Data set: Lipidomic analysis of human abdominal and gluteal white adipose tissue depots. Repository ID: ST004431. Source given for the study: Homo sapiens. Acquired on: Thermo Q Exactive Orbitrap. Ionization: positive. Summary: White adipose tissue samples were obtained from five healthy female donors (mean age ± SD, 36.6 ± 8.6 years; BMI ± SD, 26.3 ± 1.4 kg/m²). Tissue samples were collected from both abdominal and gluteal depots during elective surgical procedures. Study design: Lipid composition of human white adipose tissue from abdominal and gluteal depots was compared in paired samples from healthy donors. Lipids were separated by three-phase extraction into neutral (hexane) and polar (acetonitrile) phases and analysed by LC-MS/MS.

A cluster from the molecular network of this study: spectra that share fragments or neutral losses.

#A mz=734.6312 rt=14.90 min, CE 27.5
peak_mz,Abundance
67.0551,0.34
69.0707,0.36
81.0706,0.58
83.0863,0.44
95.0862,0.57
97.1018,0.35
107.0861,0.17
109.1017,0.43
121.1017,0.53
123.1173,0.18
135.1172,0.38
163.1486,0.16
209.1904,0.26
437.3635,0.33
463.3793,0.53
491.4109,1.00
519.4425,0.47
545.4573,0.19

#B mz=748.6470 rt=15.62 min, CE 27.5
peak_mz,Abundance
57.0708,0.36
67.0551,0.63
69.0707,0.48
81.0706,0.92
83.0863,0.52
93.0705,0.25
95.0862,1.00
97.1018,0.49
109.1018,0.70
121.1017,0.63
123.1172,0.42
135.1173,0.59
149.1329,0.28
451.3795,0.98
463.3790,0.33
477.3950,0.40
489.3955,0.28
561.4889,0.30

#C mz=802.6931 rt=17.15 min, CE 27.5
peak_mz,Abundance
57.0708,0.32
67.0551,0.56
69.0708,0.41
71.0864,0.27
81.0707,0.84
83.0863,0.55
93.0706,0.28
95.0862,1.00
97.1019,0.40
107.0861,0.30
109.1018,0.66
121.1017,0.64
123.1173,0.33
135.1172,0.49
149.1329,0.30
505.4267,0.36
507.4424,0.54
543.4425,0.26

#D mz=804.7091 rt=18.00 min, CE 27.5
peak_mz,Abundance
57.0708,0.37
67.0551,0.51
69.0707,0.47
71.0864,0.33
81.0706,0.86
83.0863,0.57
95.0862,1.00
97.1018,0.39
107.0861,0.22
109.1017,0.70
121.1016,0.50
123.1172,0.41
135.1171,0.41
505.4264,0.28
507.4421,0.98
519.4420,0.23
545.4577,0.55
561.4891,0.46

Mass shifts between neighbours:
D vs B: delta m/z 56.0621, +C4H8
D vs C: delta m/z 2.0160, +H2
D vs A: delta m/z 70.0780, +C5H10

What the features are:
D: triacylglycerol; TG 47:3; C50H90O6; [M+NH4]+.
B: [M+NH4]+ of TG 43:3, C46H82O6 (rule-based lipid annotation).
C: Level 3: TG 47:4 | C50H88O6 | [M+NH4]+.
A: triacylglycerol; TG 42:3; C45H80O6; [M+NH4]+.
